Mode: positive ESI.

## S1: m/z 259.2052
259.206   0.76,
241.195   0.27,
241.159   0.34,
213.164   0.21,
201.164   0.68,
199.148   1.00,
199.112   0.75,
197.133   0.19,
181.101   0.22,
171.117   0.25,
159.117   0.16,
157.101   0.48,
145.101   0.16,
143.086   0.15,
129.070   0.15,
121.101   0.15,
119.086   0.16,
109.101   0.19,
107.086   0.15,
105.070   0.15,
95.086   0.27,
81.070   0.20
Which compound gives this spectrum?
The ion is C18H27O+. It comes off at 245 s.
Assigned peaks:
  81.070 C6H9+ (C12H18O lost)
  95.086 C7H11+ (C11H16O lost)
  105.070 C8H9+ (C10H18O lost)
  107.086 C8H11+ (C10H16O lost)
  109.101 C8H13+ (C10H14O lost)
  119.086 C9H11+ (C9H16O lost)
  129.070 C10H9+ (C8H18O lost)
  143.086 C11H11+ (C7H16O lost)
  157.101 C12H13+ (C6H14O lost)
  171.117 C13H15+ (C5H12O lost)
  197.133 C15H17+ (C3H10O lost)
  199.148 C15H19+ (C3H8O lost)
  201.164 C15H21+ (C3H6O lost)
  213.164 C16H21+ (C2H6O lost)
  241.195 C18H25+ (H2O lost)
  259.206 C18H27O+ (precursor)

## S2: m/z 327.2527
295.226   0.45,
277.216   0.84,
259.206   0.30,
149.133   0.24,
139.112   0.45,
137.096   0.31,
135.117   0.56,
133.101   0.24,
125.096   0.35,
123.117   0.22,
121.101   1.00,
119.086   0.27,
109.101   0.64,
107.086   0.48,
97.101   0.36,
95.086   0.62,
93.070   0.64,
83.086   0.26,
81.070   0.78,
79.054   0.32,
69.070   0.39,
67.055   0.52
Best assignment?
Ion C19H35O4+, likely [M+H]+ of C19H34O4; structure open. It comes off at 246 s.
Assigned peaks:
  67.055 C5H7+
  69.070 C5H9+
  79.054 C6H7+
  81.070 C6H9+
  83.086 C6H11+
  93.070 C7H9+
  95.086 C7H11+
  97.101 C7H13+
  107.086 C8H11+
  109.101 C8H13+
  119.086 C9H11+
  125.096 C8H13O+
  137.096 C9H13O+ (C10H22O3 lost)
  139.112 C9H15O+ (C10H20O3 lost)
  149.133 C11H17+ (C8H18O4 lost)
  259.206 C18H27O+ (CH8O3 lost)
  277.216 C18H29O2+ (CH6O2 lost)
  295.226 C18H31O3+ (CH4O lost)

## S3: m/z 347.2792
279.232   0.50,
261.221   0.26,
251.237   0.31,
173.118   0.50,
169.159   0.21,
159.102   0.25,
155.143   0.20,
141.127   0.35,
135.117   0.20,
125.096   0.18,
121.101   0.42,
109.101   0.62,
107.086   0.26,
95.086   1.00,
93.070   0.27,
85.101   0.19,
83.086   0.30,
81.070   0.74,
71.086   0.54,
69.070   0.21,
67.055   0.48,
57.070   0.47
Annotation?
The ion is C19H39O5+. It comes off at 249 s.
Assigned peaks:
  57.070 C4H9+
  67.055 C5H7+
  69.070 C5H9+
  71.086 C5H11+
  81.070 C6H9+
  83.086 C6H11+
  85.101 C6H13+
  93.070 C7H9+
  95.086 C7H11+
  107.086 C8H11+
  109.101 C8H13+
  125.096 C8H13O+
  141.127 C9H17O+
  155.143 C10H19O+ (C9H20O4 lost)
  159.102 C8H15O3+ (C11H24O2 lost)
  169.159 C11H21O+ (C8H18O4 lost)
  251.237 C17H31O+ (C2H8O4 lost)
  261.221 C18H29O+ (CH10O4 lost)
  279.232 C18H31O2+ (CH8O3 lost)

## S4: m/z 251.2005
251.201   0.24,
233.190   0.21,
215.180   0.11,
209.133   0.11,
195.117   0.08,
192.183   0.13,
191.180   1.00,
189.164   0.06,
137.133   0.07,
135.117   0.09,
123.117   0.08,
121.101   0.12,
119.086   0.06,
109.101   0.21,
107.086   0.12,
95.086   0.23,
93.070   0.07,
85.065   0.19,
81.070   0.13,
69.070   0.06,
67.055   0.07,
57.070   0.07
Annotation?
Ion C16H27O2+, likely [M+H]+ of C16H26O2; structure open. It comes off at 250 s.
Possible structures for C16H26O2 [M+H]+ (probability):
  Sclareolide, CC1(C)CCCC2(C)C1CCC1(C)OC(=O)CC12 0.11
  something else 0.89
Assigned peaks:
  57.070 C4H9+ (C12H18O2 lost)
  67.055 C5H7+ (C11H20O2 lost)
  69.070 C5H9+ (C11H18O2 lost)
  81.070 C6H9+ (C10H18O2 lost)
  85.065 C5H9O+ (C11H18O lost)
  93.070 C7H9+ (C9H18O2 lost)
  95.086 C7H11+ (C9H16O2 lost)
  107.086 C8H11+ (C8H16O2 lost)
  109.101 C8H13+ (C8H14O2 lost)
  119.086 C9H11+ (C7H16O2 lost)
  137.133 C10H17+ (C6H10O2 lost)
  189.164 C14H21+ (C2H6O2 lost)
  191.180 C14H23+ (C2H4O2 lost)
  215.180 C16H23+ (2 H2O lost)
  233.190 C16H25O+ (H2O lost)
  251.201 C16H27O2+ (precursor)

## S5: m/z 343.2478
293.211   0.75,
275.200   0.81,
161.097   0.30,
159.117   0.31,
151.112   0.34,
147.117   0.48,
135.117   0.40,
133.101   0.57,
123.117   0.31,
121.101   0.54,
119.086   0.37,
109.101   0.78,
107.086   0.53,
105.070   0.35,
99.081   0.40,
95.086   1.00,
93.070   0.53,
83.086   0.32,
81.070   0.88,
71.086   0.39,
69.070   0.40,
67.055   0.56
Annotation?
Ion C19H35O5+, likely [M+H]+ of C19H34O5; structure open. It comes off at 250 s.
Assigned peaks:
  67.055 C5H7+
  69.070 C5H9+
  71.086 C5H11+
  81.070 C6H9+
  83.086 C6H11+
  93.070 C7H9+
  95.086 C7H11+
  99.081 C6H11O+
  105.070 C8H9+
  107.086 C8H11+
  109.101 C8H13+
  119.086 C9H11+
  151.112 C10H15O+ (C9H20O4 lost)
  161.097 C11H13O+ (C8H22O4 lost)
  275.200 C18H27O2+ (CH8O3 lost)
  293.211 C18H29O3+ (CH6O2 lost)

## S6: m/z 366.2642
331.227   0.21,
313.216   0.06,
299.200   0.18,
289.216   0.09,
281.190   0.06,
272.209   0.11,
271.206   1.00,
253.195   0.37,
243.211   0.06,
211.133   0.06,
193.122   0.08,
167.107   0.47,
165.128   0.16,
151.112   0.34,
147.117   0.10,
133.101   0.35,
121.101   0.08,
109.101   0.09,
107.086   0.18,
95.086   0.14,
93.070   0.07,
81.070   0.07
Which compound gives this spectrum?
Ion C21H36NO4+, likely [M+NH4]+ of C21H32O4; structure open. It comes off at 251 s.
Assigned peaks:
  81.070 C6H9+
  93.070 C7H9+
  95.086 C7H11+
  107.086 C8H11+
  109.101 C8H13+
  151.112 C10H15O+
  165.128 C11H17O+
  167.107 C10H15O2+ (C11H21NO2 lost)
  193.122 C12H17O2+ (C9H19NO2 lost)
  211.133 C12H19O3+ (C9H17NO lost)
  243.211 C18H27+ (C3H9NO4 lost)
  253.195 C19H25+ (C2H11NO4 lost)
  271.206 C19H27O+ (C2H9NO3 lost)
  281.190 C20H25O+ (CH11NO3 lost)
  289.216 C19H29O2+ (C2H7NO2 lost)
  299.200 C20H27O2+ (CH9NO2 lost)
  313.216 C21H29O2+ (2 H2O + NH3 lost)
  331.227 C21H31O3+ (H2O + NH3 lost)

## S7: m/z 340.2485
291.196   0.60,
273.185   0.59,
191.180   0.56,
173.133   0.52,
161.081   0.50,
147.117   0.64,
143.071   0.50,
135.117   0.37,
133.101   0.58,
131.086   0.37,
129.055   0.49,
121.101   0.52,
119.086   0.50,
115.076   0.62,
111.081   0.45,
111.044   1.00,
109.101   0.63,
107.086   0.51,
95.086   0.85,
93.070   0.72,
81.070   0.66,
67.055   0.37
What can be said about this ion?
Ion C19H34NO4+, likely [M+NH4]+ of C19H30O4; structure open. It comes off at 251 s.
Possible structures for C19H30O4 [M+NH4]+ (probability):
  16-methoxy-9-oxooctadeca-10,12,14-trienoic acid, CCC(C=CC=CC=CC(=O)CCCCCCCC(=O)O)OC 0.06
  something else 0.94
Assigned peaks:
  67.055 C5H7+
  81.070 C6H9+
  93.070 C7H9+
  95.086 C7H11+
  107.086 C8H11+
  109.101 C8H13+
  111.044 C6H7O2+
  111.081 C7H11O+
  115.076 C6H11O2+
  119.086 C9H11+
  129.055 C6H9O3+
  143.071 C7H11O3+ (C12H23NO lost)
  161.081 C7H13O4+ (C12H21N lost)
  191.180 C14H23+ (C5H11NO4 lost)
  273.185 C18H25O2+ (CH9NO2 lost)
  291.196 C18H27O3+ (CH7NO lost)

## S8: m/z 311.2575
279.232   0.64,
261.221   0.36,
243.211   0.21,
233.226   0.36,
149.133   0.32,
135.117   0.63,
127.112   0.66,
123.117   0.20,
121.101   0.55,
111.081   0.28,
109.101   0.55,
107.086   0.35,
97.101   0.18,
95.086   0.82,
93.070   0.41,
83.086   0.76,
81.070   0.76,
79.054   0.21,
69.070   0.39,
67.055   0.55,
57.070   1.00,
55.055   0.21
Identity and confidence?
The ion is C19H35O3+. It comes off at 254 s.
Assigned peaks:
  55.055 C4H7+
  57.070 C4H9+
  67.055 C5H7+
  69.070 C5H9+
  79.054 C6H7+
  81.070 C6H9+
  83.086 C6H11+
  93.070 C7H9+
  95.086 C7H11+
  97.101 C7H13+
  107.086 C8H11+
  109.101 C8H13+
  111.081 C7H11O+
  127.112 C8H15O+ (C11H20O2 lost)
  149.133 C11H17+ (C8H18O3 lost)
  233.226 C17H29+ (C2H6O3 lost)
  243.211 C18H27+ (CH8O3 lost)
  261.221 C18H29O+ (CH6O2 lost)
  279.232 C18H31O2+ (CH4O lost)

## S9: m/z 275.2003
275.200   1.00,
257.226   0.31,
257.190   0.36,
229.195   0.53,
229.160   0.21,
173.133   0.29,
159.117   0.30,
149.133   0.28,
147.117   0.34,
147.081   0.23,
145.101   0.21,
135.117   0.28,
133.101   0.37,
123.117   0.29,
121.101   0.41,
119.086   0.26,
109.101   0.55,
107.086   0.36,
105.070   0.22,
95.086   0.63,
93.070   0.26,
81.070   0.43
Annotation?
The ion is C18H27O2+. It comes off at 255 s.
Assigned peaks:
  81.070 C6H9+ (C12H18O2 lost)
  93.070 C7H9+ (C11H18O2 lost)
  95.086 C7H11+ (C11H16O2 lost)
  105.070 C8H9+ (C10H18O2 lost)
  107.086 C8H11+ (C10H16O2 lost)
  109.101 C8H13+ (C10H14O2 lost)
  119.086 C9H11+ (C9H16O2 lost)
  147.081 C10H11O+ (C8H16O lost)
  149.133 C11H17+ (C7H10O2 lost)
  229.160 C16H21O+ (C2H6O lost)
  229.195 C17H25+ (CH2O2 lost)
  257.190 C18H25O+ (H2O lost)
  275.200 C18H27O2+ (precursor)

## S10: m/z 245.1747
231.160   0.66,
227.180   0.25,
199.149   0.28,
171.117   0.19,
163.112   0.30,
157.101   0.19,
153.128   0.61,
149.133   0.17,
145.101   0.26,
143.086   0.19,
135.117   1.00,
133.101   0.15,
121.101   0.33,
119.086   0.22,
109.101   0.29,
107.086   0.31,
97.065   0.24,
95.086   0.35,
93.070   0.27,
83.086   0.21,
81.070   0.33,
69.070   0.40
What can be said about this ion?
Ion C13H25O4+, likely [M+H]+ of C13H24O4; structure open. It comes off at 256 s.
Assigned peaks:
  69.070 C5H9+ (C8H16O4 lost)
  81.070 C6H9+ (C7H16O4 lost)
  83.086 C6H11+ (C7H14O4 lost)
  93.070 C7H9+ (C6H16O4 lost)
  95.086 C7H11+ (C6H14O4 lost)
  97.065 C6H9O+ (C7H16O3 lost)
  107.086 C8H11+ (C5H14O4 lost)
  109.101 C8H13+ (C5H12O4 lost)
  119.086 C9H11+ (C4H14O4 lost)
  143.086 C11H11+ (C2H14O4 lost)
  149.133 C11H17+ (C2H8O4 lost)
  153.128 C10H17O+ (C3H8O3 lost)
  157.101 C12H13+ (CH12O4 lost)
  163.112 C11H15O+ (C2H10O3 lost)
  231.160 C12H23O4+ (CH2 lost)

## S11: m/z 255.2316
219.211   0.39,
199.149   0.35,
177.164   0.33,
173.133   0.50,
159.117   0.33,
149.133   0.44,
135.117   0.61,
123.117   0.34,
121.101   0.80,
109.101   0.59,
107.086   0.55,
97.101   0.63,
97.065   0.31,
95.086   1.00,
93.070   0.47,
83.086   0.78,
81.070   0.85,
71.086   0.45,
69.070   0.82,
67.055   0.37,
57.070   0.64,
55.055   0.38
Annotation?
The ion is C16H31O2+. Likely class: Fatty Acyls. It comes off at 256 s.
Assigned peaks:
  55.055 C4H7+
  57.070 C4H9+ (C12H22O2 lost)
  67.055 C5H7+ (C11H24O2 lost)
  69.070 C5H9+ (C11H22O2 lost)
  71.086 C5H11+ (C11H20O2 lost)
  81.070 C6H9+ (C10H22O2 lost)
  83.086 C6H11+ (C10H20O2 lost)
  93.070 C7H9+ (C9H22O2 lost)
  95.086 C7H11+ (C9H20O2 lost)
  97.065 C6H9O+ (C10H22O lost)
  97.101 C7H13+ (C9H18O2 lost)
  107.086 C8H11+ (C8H20O2 lost)
  109.101 C8H13+ (C8H18O2 lost)
  177.164 C13H21+ (C3H10O2 lost)
  219.211 C16H27+ (2 H2O lost)

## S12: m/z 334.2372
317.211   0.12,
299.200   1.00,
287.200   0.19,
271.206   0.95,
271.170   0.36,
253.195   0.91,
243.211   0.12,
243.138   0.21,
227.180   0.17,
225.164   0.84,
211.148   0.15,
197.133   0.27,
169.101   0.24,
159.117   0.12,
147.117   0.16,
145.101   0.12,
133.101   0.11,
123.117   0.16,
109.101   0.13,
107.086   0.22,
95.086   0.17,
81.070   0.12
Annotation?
Ion C20H32NO3+, likely [M+NH4]+ of C20H28O3; structure open. It comes off at 257 s.
Assigned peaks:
  81.070 C6H9+
  95.086 C7H11+
  107.086 C8H11+
  109.101 C8H13+
  169.101 C13H13+ (C7H19NO3 lost)
  225.164 C17H21+ (C3H11NO3 lost)
  227.180 C17H23+ (C3H9NO3 lost)
  243.211 C18H27+ (C2H5NO3 lost)
  253.195 C19H25+ (CH7NO3 lost)
  271.170 C18H23O2+ (C2H9NO lost)
  271.206 C19H27O+ (CH5NO2 lost)
  287.200 C19H27O2+ (CH5NO lost)
  299.200 C20H27O2+ (H2O + NH3 lost)
  317.211 C20H29O3+ (NH3 lost)

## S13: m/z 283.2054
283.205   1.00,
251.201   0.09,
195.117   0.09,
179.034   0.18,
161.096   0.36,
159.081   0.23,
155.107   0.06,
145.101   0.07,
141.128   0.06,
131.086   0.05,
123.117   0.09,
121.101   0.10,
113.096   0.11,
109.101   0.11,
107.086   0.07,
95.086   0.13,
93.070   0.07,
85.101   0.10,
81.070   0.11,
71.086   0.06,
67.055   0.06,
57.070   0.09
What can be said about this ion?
The ion is C20H27O+. It comes off at 257 s.
Possible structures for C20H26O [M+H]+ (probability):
  CC=C1CCC2C3CCC4=CC(=O)CCC4=C3CCC12C 0.24
  3,4-didehydroretinal, CC(C=CC=C(C)C=CC1=C(C)C=CCC1(C)C)=CC=O 0.05
  something else 0.71
Assigned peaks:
  57.070 C4H9+
  67.055 C5H7+
  71.086 C5H11+
  81.070 C6H9+
  85.101 C6H13+ (C14H14O lost)
  93.070 C7H9+ (C13H18O lost)
  95.086 C7H11+ (C13H16O lost)
  107.086 C8H11+ (C12H16O lost)
  109.101 C8H13+ (C12H14O lost)
  113.096 C7H13O+ (C13H14 lost)
  141.128 C9H17O+ (C11H10 lost)
  159.081 C11H11O+ (C9H16 lost)
  161.096 C11H13O+ (C9H14 lost)
  195.117 C15H15+ (C5H12O lost)
  283.205 C20H27O+ (precursor)

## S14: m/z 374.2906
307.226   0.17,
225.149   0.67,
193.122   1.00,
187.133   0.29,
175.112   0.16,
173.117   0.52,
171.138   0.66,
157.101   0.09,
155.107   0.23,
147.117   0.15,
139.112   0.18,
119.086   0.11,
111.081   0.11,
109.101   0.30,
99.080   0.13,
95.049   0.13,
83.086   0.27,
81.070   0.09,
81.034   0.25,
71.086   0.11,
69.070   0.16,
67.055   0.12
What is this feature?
Ion C20H40NO5+, likely [M+NH4]+ of C20H36O5; structure open. It comes off at 259 s.
Assigned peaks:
  67.055 C5H7+
  69.070 C5H9+
  71.086 C5H11+
  81.034 C5H5O+
  81.070 C6H9+
  83.086 C6H11+
  95.049 C6H7O+
  99.080 C6H11O+
  109.101 C8H13+
  111.081 C7H11O+
  119.086 C9H11+
  139.112 C9H15O+
  155.107 C9H15O2+
  157.101 C12H13+
  171.138 C10H19O2+
  175.112 C12H15O+ (C8H25NO4 lost)
  187.133 C10H19O3+ (C10H21NO2 lost)
  193.122 C12H17O2+ (C8H23NO3 lost)
  307.226 C19H31O3+ (CH9NO2 lost)

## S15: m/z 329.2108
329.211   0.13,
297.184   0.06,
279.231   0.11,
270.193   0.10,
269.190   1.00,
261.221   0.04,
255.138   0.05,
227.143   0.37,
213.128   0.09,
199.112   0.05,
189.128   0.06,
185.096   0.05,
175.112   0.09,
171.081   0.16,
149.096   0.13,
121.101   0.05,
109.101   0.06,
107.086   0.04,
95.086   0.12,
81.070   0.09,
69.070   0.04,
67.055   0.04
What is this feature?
The ion is C21H29O3+. It comes off at 260 s.
Assigned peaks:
  67.055 C5H7+
  81.070 C6H9+
  95.086 C7H11+
  107.086 C8H11+
  109.101 C8H13+
  171.081 C12H11O+ (C9H18O2 lost)
  175.112 C12H15O+ (C9H14O2 lost)
  185.096 C13H13O+ (C8H16O2 lost)
  189.128 C13H17O+ (C8H12O2 lost)
  199.112 C14H15O+ (C7H14O2 lost)
  213.128 C15H17O+ (C6H12O2 lost)
  227.143 C16H19O+ (C5H10O2 lost)
  255.138 C17H19O2+ (C4H10O lost)
  269.190 C19H25O+ (C2H4O2 lost)
  297.184 C20H25O2+ (CH4O lost)
  329.211 C21H29O3+ (precursor)

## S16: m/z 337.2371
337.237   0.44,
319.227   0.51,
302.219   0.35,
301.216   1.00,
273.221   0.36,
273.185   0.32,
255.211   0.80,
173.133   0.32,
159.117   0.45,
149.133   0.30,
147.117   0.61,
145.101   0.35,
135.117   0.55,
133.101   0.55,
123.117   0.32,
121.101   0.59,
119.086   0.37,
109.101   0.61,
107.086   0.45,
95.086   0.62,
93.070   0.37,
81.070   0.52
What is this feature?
The ion is C20H33O4+. It comes off at 260 s.
Assigned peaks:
  81.070 C6H9+
  93.070 C7H9+
  95.086 C7H11+
  107.086 C8H11+
  109.101 C8H13+
  119.086 C9H11+
  149.133 C11H17+ (C9H16O4 lost)
  255.211 C19H27+ (CH6O4 lost)
  273.185 C18H25O2+ (C2H8O2 lost)
  273.221 C19H29O+ (CH2O2 + H2O lost)
  301.216 C20H29O2+ (2 H2O lost)
  319.227 C20H31O3+ (H2O lost)
  337.237 C20H33O4+ (precursor)

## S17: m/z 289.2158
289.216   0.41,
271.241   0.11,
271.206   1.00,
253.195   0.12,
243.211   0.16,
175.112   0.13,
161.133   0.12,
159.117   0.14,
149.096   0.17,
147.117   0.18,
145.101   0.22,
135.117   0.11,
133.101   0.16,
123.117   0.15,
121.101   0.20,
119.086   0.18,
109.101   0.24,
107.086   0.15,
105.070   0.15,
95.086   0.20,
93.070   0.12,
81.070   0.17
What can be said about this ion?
The ion is C19H29O2+. It comes off at 261 s.
Assigned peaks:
  81.070 C6H9+
  93.070 C7H9+ (C12H20O2 lost)
  95.086 C7H11+ (C12H18O2 lost)
  105.070 C8H9+ (C11H20O2 lost)
  107.086 C8H11+ (C11H18O2 lost)
  109.101 C8H13+ (C11H16O2 lost)
  119.086 C9H11+ (C10H18O2 lost)
  161.133 C12H17+ (C7H12O2 lost)
  175.112 C12H15O+ (C7H14O lost)
  243.211 C18H27+ (CH2O2 lost)
  253.195 C19H25+ (2 H2O lost)
  271.206 C19H27O+ (H2O lost)
  289.216 C19H29O2+ (precursor)

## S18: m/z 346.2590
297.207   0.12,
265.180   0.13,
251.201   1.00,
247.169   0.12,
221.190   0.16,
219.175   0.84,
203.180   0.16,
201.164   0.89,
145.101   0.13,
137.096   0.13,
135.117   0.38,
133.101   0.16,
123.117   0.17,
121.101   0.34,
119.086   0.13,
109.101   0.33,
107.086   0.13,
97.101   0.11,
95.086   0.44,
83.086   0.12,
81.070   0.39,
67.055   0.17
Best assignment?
Ion C18H36NO5+, likely [M+NH4]+ of C18H32O5; structure open. It comes off at 263 s.
Assigned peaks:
  67.055 C5H7+
  81.070 C6H9+
  83.086 C6H11+
  95.086 C7H11+
  97.101 C7H13+
  107.086 C8H11+
  109.101 C8H13+
  119.086 C9H11+
  137.096 C9H13O+
  201.164 C15H21+ (C3H15NO5 lost)
  203.180 C15H23+ (C3H13NO5 lost)
  219.175 C15H23O+ (C3H13NO4 lost)
  221.190 C15H25O+ (C3H11NO4 lost)
  247.169 C16H23O2+ (C2H13NO3 lost)
  251.201 C16H27O2+ (C2H9NO3 lost)
  265.180 C16H25O3+ (C2H11NO2 lost)
  297.207 C17H29O4+ (CH7NO lost)

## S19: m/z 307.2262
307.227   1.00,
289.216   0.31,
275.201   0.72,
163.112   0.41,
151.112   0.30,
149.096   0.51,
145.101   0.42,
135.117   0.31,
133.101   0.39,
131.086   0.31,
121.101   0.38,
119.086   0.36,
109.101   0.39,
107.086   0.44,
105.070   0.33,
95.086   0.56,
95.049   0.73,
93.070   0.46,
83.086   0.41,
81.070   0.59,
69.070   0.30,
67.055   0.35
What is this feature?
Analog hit: FA 18:3;O2 | [M+H-H2O]+ | delta +14.0157 | +CH2. Ion formula C19H31O3+. Most simply one more CH2 (methylated form or homolog), position undetermined. The link is tentative. It comes off at 263 s.
Assigned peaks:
  67.055 C5H7+
  69.070 C5H9+
  81.070 C6H9+
  83.086 C6H11+
  93.070 C7H9+
  95.049 C6H7O+
  95.086 C7H11+
  105.070 C8H9+
  107.086 C8H11+
  109.101 C8H13+ (C11H18O3 lost)
  119.086 C9H11+ (C10H20O3 lost)
  151.112 C10H15O+ (C9H16O2 lost)
  163.112 C11H15O+ (C8H16O2 lost)
  275.201 C18H27O2+ (CH4O lost)
  289.216 C19H29O2+ (H2O lost)
  307.227 C19H31O3+ (precursor)

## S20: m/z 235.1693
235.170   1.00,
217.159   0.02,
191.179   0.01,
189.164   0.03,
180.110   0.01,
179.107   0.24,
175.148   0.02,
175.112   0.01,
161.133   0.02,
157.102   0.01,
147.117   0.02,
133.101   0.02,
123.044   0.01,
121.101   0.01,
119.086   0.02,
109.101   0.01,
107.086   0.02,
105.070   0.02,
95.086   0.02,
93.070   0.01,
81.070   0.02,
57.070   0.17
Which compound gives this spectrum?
The ion is C15H23O2+. It comes off at 264 s.
Assigned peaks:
  57.070 C4H9+ (C11H14O2 lost)
  81.070 C6H9+ (C9H14O2 lost)
  93.070 C7H9+ (C8H14O2 lost)
  95.086 C7H11+ (C8H12O2 lost)
  105.070 C8H9+ (C7H14O2 lost)
  107.086 C8H11+ (C7H12O2 lost)
  109.101 C8H13+ (C7H10O2 lost)
  119.086 C9H11+ (C6H12O2 lost)
  123.044 C7H7O2+ (C8H16 lost)
  161.133 C12H17+ (C3H6O2 lost)
  175.112 C12H15O+ (C3H8O lost)
  175.148 C13H19+ (C2H4O2 lost)
  179.107 C11H15O2+ (C4H8 lost)
  189.164 C14H21+ (CH2O2 lost)
  191.179 C14H23+ (CO2 lost)
  217.159 C15H21O+ (H2O lost)
  235.170 C15H23O2+ (precursor)

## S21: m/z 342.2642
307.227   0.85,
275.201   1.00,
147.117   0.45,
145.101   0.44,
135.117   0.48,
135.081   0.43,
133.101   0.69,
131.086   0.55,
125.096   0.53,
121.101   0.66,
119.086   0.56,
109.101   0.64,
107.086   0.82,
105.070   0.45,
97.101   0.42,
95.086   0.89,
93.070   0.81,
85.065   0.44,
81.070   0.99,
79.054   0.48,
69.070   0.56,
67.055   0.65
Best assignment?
The ion is C19H36NO4+. It comes off at 264 s.
Assigned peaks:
  67.055 C5H7+
  69.070 C5H9+
  79.054 C6H7+
  81.070 C6H9+
  85.065 C5H9O+
  93.070 C7H9+
  95.086 C7H11+
  97.101 C7H13+
  105.070 C8H9+
  107.086 C8H11+
  109.101 C8H13+
  119.086 C9H11+
  125.096 C8H13O+
  135.081 C9H11O+
  275.201 C18H27O2+ (CH9NO2 lost)
  307.227 C19H31O3+ (H2O + NH3 lost)

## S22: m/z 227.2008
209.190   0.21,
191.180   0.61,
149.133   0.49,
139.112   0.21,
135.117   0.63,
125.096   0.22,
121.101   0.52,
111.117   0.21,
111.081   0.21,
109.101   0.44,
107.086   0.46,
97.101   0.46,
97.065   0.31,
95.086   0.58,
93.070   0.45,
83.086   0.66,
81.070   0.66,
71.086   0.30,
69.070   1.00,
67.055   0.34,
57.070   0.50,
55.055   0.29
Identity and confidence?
The ion is C14H27O2+. It comes off at 269 s.
Assigned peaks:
  55.055 C4H7+ (C10H20O2 lost)
  57.070 C4H9+ (C10H18O2 lost)
  67.055 C5H7+ (C9H20O2 lost)
  69.070 C5H9+ (C9H18O2 lost)
  71.086 C5H11+ (C9H16O2 lost)
  81.070 C6H9+ (C8H18O2 lost)
  83.086 C6H11+ (C8H16O2 lost)
  93.070 C7H9+ (C7H18O2 lost)
  95.086 C7H11+ (C7H16O2 lost)
  97.065 C6H9O+ (C8H18O lost)
  97.101 C7H13+ (C7H14O2 lost)
  107.086 C8H11+ (C6H16O2 lost)
  109.101 C8H13+ (C6H14O2 lost)
  111.081 C7H11O+ (C7H16O lost)
  111.117 C8H15+ (C6H12O2 lost)
  125.096 C8H13O+ (C6H14O lost)
  139.112 C9H15O+ (C5H12O lost)
  149.133 C11H17+ (C3H10O2 lost)
  191.180 C14H23+ (2 H2O lost)
  209.190 C14H25O+ (H2O lost)

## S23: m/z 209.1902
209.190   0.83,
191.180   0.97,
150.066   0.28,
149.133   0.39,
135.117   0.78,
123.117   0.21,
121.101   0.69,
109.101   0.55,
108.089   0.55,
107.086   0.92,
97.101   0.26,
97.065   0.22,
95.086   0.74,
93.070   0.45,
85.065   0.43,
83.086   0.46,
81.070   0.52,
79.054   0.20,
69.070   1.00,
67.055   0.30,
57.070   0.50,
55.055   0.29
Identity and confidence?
The ion is C14H25O+. Co-elutes with S22, which gives this ion as a fragment: possibly formed in the source. It comes off at 269 s.
Assigned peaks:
  55.055 C4H7+ (C10H18O lost)
  57.070 C4H9+ (C10H16O lost)
  67.055 C5H7+ (C9H18O lost)
  69.070 C5H9+ (C9H16O lost)
  79.054 C6H7+ (C8H18O lost)
  81.070 C6H9+ (C8H16O lost)
  83.086 C6H11+ (C8H14O lost)
  85.065 C5H9O+ (C9H16 lost)
  93.070 C7H9+ (C7H16O lost)
  95.086 C7H11+ (C7H14O lost)
  97.065 C6H9O+ (C8H16 lost)
  97.101 C7H13+ (C7H12O lost)
  107.086 C8H11+ (C6H14O lost)
  109.101 C8H13+ (C6H12O lost)
  149.133 C11H17+ (C3H8O lost)
  191.180 C14H23+ (H2O lost)
  209.190 C14H25O+ (precursor)

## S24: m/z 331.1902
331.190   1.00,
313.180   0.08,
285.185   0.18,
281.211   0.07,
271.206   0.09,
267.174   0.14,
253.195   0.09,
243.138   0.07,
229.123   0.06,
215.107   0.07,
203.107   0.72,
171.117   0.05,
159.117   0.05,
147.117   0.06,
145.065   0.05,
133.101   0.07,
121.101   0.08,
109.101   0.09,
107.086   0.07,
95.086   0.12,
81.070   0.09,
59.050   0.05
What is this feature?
The ion is C20H27O4+. It comes off at 271 s.
Assigned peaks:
  59.050 C3H7O+
  81.070 C6H9+
  95.086 C7H11+
  107.086 C8H11+
  109.101 C8H13+
  145.065 C10H9O+ (C10H18O3 lost)
  171.117 C13H15+ (C7H12O4 lost)
  203.107 C13H15O2+ (C7H12O2 lost)
  215.107 C14H15O2+ (C6H12O2 lost)
  229.123 C15H17O2+ (C5H10O2 lost)
  243.138 C16H19O2+ (C4H8O2 lost)
  253.195 C19H25+ (CH2O4 lost)
  267.174 C19H23O+ (CH2O2 + H2O lost)
  285.185 C19H25O2+ (CH2O2 lost)
  313.180 C20H25O3+ (H2O lost)
  331.190 C20H27O4+ (precursor)

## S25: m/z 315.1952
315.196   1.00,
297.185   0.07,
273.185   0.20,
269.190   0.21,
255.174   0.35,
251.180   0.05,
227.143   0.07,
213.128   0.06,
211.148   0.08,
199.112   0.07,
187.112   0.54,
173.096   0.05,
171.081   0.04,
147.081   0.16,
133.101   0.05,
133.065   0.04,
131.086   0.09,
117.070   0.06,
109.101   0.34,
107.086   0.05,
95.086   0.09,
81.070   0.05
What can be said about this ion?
The ion is C20H27O3+. It comes off at 271 s.
Assigned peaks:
  81.070 C6H9+
  95.086 C7H11+
  107.086 C8H11+
  109.101 C8H13+
  117.070 C9H9+ (C11H18O3 lost)
  133.065 C9H9O+ (C11H18O2 lost)
  147.081 C10H11O+ (C10H16O2 lost)
  171.081 C12H11O+ (C8H16O2 lost)
  173.096 C12H13O+ (C8H14O2 lost)
  187.112 C13H15O+ (C7H12O2 lost)
  199.112 C14H15O+ (C6H12O2 lost)
  211.148 C16H19+ (C4H8O3 lost)
  213.128 C15H17O+ (C5H10O2 lost)
  227.143 C16H19O+ (C4H8O2 lost)
  251.180 C19H23+ (CH2O2 + H2O lost)
  255.174 C18H23O+ (C2H4O2 lost)
  269.190 C19H25O+ (CH2O2 lost)
  273.185 C18H25O2+ (C2H2O lost)
  297.185 C20H25O2+ (H2O lost)
  315.196 C20H27O3+ (precursor)

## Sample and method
Source given for the study: environmental samples
Instrument: Q Exactive
Preparation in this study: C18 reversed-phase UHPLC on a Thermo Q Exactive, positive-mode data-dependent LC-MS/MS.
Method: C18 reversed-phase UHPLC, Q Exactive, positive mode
Study: EMP 500 Metabolomics
